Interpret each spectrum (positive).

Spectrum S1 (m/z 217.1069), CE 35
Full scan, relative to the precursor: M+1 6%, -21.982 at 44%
+++ above 20% of base peak: 217.107 [precursor]; 155.070 [C8H11O3+ (loss of C2H6O2)]; 173.081 [C8H13O4+ (loss of C2H4O)]; 111.044 [C6H7O2+]; 129.055 [C6H9O3+ (loss of C4H8O2)]; 83.050 [C5H7O+]
++ 5-20%: 101.060 [C5H9O2+]; 144.000; 89.060 [C4H9O2+]; 161.026; 199.097 [C10H15O4+ (loss of H2O)]; 142.996; 160.023; 96.053; 55.055 [C4H7+]; 89.024 [C3H5O3+]; 95.049 [C6H7O+]; 57.071 [C4H9+]
+ below 5%: 113.060 [C6H9O2+]; 83.086 [C6H11+]; 147.065; 133.102; 127.075; 161.096; 85.065; 87.045; 133.004; 127.039; 79.027; 53.039; 131.120; 83.996
Assignment: Ion formula C10H17O5+; adduct and structure open. Elutes at 3.4 min.

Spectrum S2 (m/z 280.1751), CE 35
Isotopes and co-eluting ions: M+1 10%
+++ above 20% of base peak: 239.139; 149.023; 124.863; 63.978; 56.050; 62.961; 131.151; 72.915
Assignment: Unknown. Elutes at 3.4 min.

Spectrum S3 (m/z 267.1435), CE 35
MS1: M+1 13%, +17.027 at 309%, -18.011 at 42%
+++ above 20% of base peak: 99.044 [C5H7O2+]
++ 5-20%: 73.029 [C3H5O2+]; 117.055 [C5H9O3+]; 89.060 [C4H9O2+]; 161.081 [C7H13O4+]; 98.985; 217.190
+ below 5%: 249.133 [C11H21O6+ (loss of H2O)]; 55.019 [C3H3O+]; 133.086; 117.019; 79.878; 130.086; 196.827; 67.989
Assignment: Ion formula C11H23O7+; adduct and structure open. Elutes at 3.4 min.

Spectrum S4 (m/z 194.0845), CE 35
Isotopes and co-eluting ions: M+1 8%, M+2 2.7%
+++ above 20% of base peak: 89.060 [C4H9O2+]; 133.086 [C6H13O3+ (loss of CH3NS)]
++ 5-20%: 73.085; 72.082 [C4H10N+]; 148.084; 107.071 [C4H11O3+ (loss of C3H5NS)]; 124.015; 136.047; 167.119; 151.096; 139.050; 86.027; 55.033
+ below 5%: 56.946
Assignment: Ion formula C7H16NO3S+; adduct and structure open. Elutes at 3.4 min.

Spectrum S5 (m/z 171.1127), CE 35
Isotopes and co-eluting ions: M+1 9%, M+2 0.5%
+++ above 20% of base peak: 171.113 [precursor]; 125.107 [C7H13N2+ (loss of CH2O2)]
++ 5-20%: 89.071 [C3H9N2O+ (loss of C5H6O)]; 72.045 [C3H6NO+ (loss of C5H9NO)]
+ below 5%: 154.086; 139.073; 83.086; 108.081; 142.086; 153.102; 114.092; 126.092
Assignment: Ion C8H15N2O2+, likely [M+H]+ of C8H14N2O2; structure open. Elutes at 3.4 min.

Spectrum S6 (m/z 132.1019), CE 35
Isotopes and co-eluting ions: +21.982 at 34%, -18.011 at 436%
+++ above 20% of base peak: 132.102 [precursor]; 114.092 [C6H12NO+ (loss of H2O)]; 72.081 [C4H10N+ (loss of C2H4O2)]; 88.076 [C4H10NO+ (loss of C2H4O)]; 86.097 [C5H12N+ (loss of CH2O2)]
++ 5-20%: 79.081; 85.031
Assignment: Ion formula C6H14NO2+; adduct and structure open. Elutes at 3.4 min.

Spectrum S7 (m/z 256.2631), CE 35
+++ above 20% of base peak: 256.263 [precursor]
++ 5-20%: 88.076 [C4H10NO+]
+ below 5%: 212.033; 57.071 [C4H9+]; 102.092 [C5H12NO+]; 123.071; 103.893; 65.965
Assignment: Ion formula C16H34NO+; adduct and structure open. Elutes at 3.5 min.
Candidates for C16H33NO [M+H]+, with the chance of each: 4-Dodecylmorpholine, CCCCCCCCCCCCN1CCOCC1: 30%; Palmitamide, CCCCCCCCCCCCCCCC(N)=O: 15%; something else: 55%

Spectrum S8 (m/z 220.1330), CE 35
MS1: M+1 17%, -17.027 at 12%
+++ above 20% of base peak: 161.096 [C11H13O+ (loss of C2H5NO)]
++ 5-20%: 203.107 [C13H15O2+ (loss of NH3)]; 164.107 [C10H14NO+ (loss of C3H4O)]
+ below 5%: 220.134 [precursor]; 133.101; 175.112; 146.073; 105.070; 121.065
Assignment: Ion formula C13H18NO2+; adduct and structure open. Elutes at 3.5 min.

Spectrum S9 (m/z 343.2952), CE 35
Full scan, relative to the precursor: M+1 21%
+++ above 20% of base peak: 240.232 [C15H30NO+]
+ below 5%: 183.175; 109.102 [C8H13+]; 163.076; 95.086 [C7H11+]; 85.102 [C6H13+]; 57.071 [C4H9+]; 105.034; 225.159; 154.123; 71.086 [C5H11+]; 236.247; 226.840; 142.144; 208.851; 214.028
Assignment: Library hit: Lauramidopropyl betaine; C19H39N2O3; [M]+; CCCCCCCCCCCC(=O)NCCC[N+](C)(C)CC(=O)O. The spectrum does not place double bonds or branches. Elutes at 3.5 min.

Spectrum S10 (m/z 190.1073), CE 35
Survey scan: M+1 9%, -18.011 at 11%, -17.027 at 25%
+++ above 20% of base peak: 116.071 [C5H10NO2+ (loss of C3H6O2)]; 190.107 [precursor]; 98.060 [C5H8NO+ (loss of C3H8O3)]
+ below 5%: 70.066 [C4H8N+]; 149.023; 167.006; 154.086; 172.096
Assignment: Ion formula C8H16NO4+; adduct and structure open. Elutes at 3.5 min.

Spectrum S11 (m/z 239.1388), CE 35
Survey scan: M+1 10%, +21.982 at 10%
+++ above 20% of base peak: 239.139 [precursor]; 193.134 [C11H17N2O+ (loss of CH2O2)]; 221.128 [C12H17N2O2+ (loss of H2O)]
++ 5-20%: 56.050 [C3H6N+]; 165.139 [C10H17N2+ (loss of C2H2O3)]; 212.128 [C11H18NO3+ (loss of HCN)]; 176.107 [C11H14NO+ (loss of CH5NO2)]; 148.112 [C10H14N+ (loss of C2H5NO3)]; 166.123 [C10H16NO+ (loss of C2H3NO2)]; 164.107 [C10H14NO+ (loss of C2H5NO2)]; 194.117 [C11H16NO2+ (loss of CH3NO)]
+ below 5%: 215.152; 149.096 [C10H13O+ (loss of C2H6N2O2)]; 110.060; 124.112; 128.071; 89.060; 215.165; 184.133; 136.112; 121.101; 123.117; 150.128; 170.081; 100.040; 137.096; 125.084; 84.081; 175.123; 97.089; 124.075; 182.117; 109.101
Assignment: Ion formula C12H19N2O3+; adduct and structure open. Elutes at 3.5 min.

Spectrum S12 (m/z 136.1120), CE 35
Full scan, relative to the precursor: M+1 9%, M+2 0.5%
+++ above 20% of base peak: 136.112 [precursor]
+ below 5%: 121.089 [C8H11N+•]; 67.055 [C5H7+ (loss of C4H7N)]
Assignment: Ion formula C9H14N+; adduct and structure open. Elutes at 3.6 min.

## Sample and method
Acquired on: Q Exactive
Run type: blank
Method: HILIC positive mode DDA
Data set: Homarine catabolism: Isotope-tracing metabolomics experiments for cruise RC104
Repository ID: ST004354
